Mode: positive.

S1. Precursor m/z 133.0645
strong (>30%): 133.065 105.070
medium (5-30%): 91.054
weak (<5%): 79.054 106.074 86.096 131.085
Composition C9H9O+; not identified further. (p = 1.00). RT 3.3 min.
Peaks:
  133.065 = C9H9O+ precursor
  105.070 = C8H9+
  91.054 = C7H7+
  79.054 = C6H7+

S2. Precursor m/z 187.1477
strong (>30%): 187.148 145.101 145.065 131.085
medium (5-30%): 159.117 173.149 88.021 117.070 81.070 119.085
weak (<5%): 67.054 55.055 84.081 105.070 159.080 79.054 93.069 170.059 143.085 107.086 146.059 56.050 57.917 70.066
Composition C14H19+; not identified further. (p = 0.92). RT 3.3 min.
Peaks:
  187.148 = C14H19+ precursor
  159.117 = C12H15+
  145.101 = C11H13+
  143.085 = C11H11+
  131.085 = C10H11+
  119.085 = C9H11+
  117.070 = C9H9+
  107.086 = C8H11+
  105.070 = C8H9+
  93.069 = C7H9+
  81.070 = C6H9+
  79.054 = C6H7+
  67.054 = C5H7+
  55.055 = C4H7+

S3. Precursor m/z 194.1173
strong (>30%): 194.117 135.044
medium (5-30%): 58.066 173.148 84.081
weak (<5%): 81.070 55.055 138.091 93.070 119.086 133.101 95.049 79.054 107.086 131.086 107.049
Composition C11H16NO2+; not identified further. (p = 0.96). RT 3.3 min.
Peaks:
  194.117 = C11H16NO2+ precursor
  138.091 = C8H12NO+
  135.044 = C8H7O2+
  133.101 = C10H13+
  119.086 = C9H11+
  93.070 = C7H9+
  84.081 = C5H10N+
  81.070 = C6H9+
  58.066 = C3H8N+
  55.055 = C4H7+

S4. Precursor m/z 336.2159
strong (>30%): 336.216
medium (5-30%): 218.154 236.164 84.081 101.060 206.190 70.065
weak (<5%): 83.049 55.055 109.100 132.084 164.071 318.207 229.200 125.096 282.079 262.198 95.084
Composition C19H30NO4+; not identified further. (p = 0.99). RT 3.3 min.
Peaks:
  336.216 = C19H30NO4+ precursor
  318.207 = C19H28NO3+
  236.164 = C14H22NO2+
  218.154 = C14H20NO+
  206.190 = C14H24N+
  164.071 = C9H10NO2+
  125.096 = C8H13O+
  109.100 = C8H13+
  101.060 = C5H9O2+
  84.081 = C5H10N+
  83.049 = C5H7O+
  70.065 = C4H8N+
  55.055 = C4H7+

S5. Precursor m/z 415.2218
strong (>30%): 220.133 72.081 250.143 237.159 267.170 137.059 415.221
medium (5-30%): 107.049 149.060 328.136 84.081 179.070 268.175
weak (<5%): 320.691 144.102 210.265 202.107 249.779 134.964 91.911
Ion C23H31N2O5+, likely [M+H]+ of C23H30N2O5; structure open. Likely class: Phenols. (p = 0.96). RT 3.3 min.
Candidates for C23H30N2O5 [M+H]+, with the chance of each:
  COc1cc(CCC(=O)NCCCCNC(=O)CCc2ccc(O)cc2)ccc1O (in silico) (0.20)
  not listed (0.80)
Peaks:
  415.221 = C23H31N2O5+ precursor
  267.170 = C14H23N2O3+
  250.143 = C14H20NO3+
  237.159 = C13H21N2O2+
  220.133 = C13H18NO2+
  179.070 = C10H11O3+
  149.060 = C9H9O2+
  144.102 = C7H14NO2+
  137.059 = C8H9O2+
  107.049 = C7H7O+
  84.081 = C5H10N+
  72.081 = C4H10N+

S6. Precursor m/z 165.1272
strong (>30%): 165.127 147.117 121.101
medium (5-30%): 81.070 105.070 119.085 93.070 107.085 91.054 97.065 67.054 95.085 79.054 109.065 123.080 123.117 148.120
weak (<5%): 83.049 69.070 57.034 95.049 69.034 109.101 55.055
Composition C11H17O+; not identified further. Likely class: Organooxygen compounds. Possibly formed in the source. (p = 1.00). RT 3.3 min.
Peaks:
  165.127 = C11H17O+ precursor
  147.117 = C11H15+
  123.117 = C9H15+
  123.080 = C8H11O+
  121.101 = C9H13+
  119.085 = C9H11+
  109.065 = C7H9O+
  107.085 = C8H11+
  105.070 = C8H9+
  97.065 = C6H9O+
  95.085 = C7H11+
  95.049 = C6H7O+
  93.070 = C7H9+
  91.054 = C7H7+
  83.049 = C5H7O+
  81.070 = C6H9+
  79.054 = C6H7+
  69.070 = C5H9+
  67.054 = C5H7+
  57.034 = C3H5O+

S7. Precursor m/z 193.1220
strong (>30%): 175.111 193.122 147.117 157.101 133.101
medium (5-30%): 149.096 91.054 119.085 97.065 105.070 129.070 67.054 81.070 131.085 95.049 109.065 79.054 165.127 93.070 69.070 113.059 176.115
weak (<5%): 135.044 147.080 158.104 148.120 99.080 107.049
Composition C12H17O2+; not identified further. (p = 1.00). RT 3.4 min.
Peaks:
  193.122 = C12H17O2+ precursor
  175.111 = C12H15O+
  165.127 = C11H17O+
  157.101 = C12H13+
  149.096 = C10H13O+
  147.117 = C11H15+
  147.080 = C10H11O+
  135.044 = C8H7O2+
  133.101 = C10H13+
  131.085 = C10H11+
  129.070 = C10H9+
  119.085 = C9H11+
  113.059 = C6H9O2+
  109.065 = C7H9O+
  105.070 = C8H9+
  97.065 = C6H9O+
  95.049 = C6H7O+
  93.070 = C7H9+
  91.054 = C7H7+
  81.070 = C6H9+
  79.054 = C6H7+
  69.070 = C5H9+
  67.054 = C5H7+

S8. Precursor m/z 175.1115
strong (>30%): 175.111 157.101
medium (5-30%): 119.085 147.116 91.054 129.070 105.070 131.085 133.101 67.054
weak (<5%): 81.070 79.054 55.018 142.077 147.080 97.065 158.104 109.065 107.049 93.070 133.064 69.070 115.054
Composition C12H15O+; not identified further. Possibly formed in the source. (p = 1.00). RT 3.4 min.
Peaks:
  175.111 = C12H15O+ precursor
  157.101 = C12H13+
  147.116 = C11H15+
  147.080 = C10H11O+
  133.101 = C10H13+
  133.064 = C9H9O+
  131.085 = C10H11+
  129.070 = C10H9+
  119.085 = C9H11+
  109.065 = C7H9O+
  107.049 = C7H7O+
  105.070 = C8H9+
  97.065 = C6H9O+
  93.070 = C7H9+
  91.054 = C7H7+
  81.070 = C6H9+
  79.054 = C6H7+
  67.054 = C5H7+
  55.018 = C3H3O+

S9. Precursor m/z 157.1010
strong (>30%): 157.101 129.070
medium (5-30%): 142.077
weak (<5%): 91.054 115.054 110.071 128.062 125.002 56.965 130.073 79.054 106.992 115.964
Composition C12H13+; not identified further. (p = 1.00). RT 3.4 min.
Peaks:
  157.101 = C12H13+ precursor
  142.077 = C11H10+•
  129.070 = C10H9+
  115.054 = C9H7+
  91.054 = C7H7+
  79.054 = C6H7+

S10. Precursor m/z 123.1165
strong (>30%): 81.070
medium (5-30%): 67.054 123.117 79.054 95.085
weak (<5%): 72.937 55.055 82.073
Composition C9H15+; not identified further. Possibly formed in the source. (p = 1.00). RT 3.4 min.
Peaks:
  123.117 = C9H15+ precursor
  95.085 = C7H11+
  81.070 = C6H9+
  79.054 = C6H7+
  67.054 = C5H7+

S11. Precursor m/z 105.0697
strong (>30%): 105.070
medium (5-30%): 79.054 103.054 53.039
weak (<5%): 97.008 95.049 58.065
Composition C8H9+; not identified further. (p = 1.00). RT 3.4 min.
Peaks:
  105.070 = C8H9+ precursor
  79.054 = C6H7+
  53.039 = C4H5+

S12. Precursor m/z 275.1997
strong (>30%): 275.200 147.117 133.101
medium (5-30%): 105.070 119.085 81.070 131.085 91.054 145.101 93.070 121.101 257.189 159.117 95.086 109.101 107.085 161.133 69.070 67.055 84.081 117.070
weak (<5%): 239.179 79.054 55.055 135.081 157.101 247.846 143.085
Precursor ion composition C18H27O2+; no structure assigned. RT 3.4 min.
Peaks:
  275.200 = C18H27O2+ precursor
  257.189 = C18H25O+
  239.179 = C18H23+
  161.133 = C12H17+
  159.117 = C12H15+
  157.101 = C12H13+
  147.117 = C11H15+
  145.101 = C11H13+
  143.085 = C11H11+
  135.081 = C9H11O+
  133.101 = C10H13+
  131.085 = C10H11+
  121.101 = C9H13+
  119.085 = C9H11+
  117.070 = C9H9+
  109.101 = C8H13+
  107.085 = C8H11+
  105.070 = C8H9+
  95.086 = C7H11+
  93.070 = C7H9+
  91.054 = C7H7+
  81.070 = C6H9+
  79.054 = C6H7+
  69.070 = C5H9+
  67.055 = C5H7+
  55.055 = C4H7+

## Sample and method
Sample origin: Mus musculus
Instrument: Q Exactive
Extract: methanol-water (1:1)
Treatment: BBS (control)
Latitude and longitude as deposited: 42.06 N, 87.67 W
Strain: C57BL/6N
Method: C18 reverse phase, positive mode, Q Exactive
Sleep: sleep deprivation
Material: stool
Time: pre sleep deprivation
Study: ONR Primary - Stool
Tags: sleep, GNPS, ONR, Stool, Metabolomics
Repository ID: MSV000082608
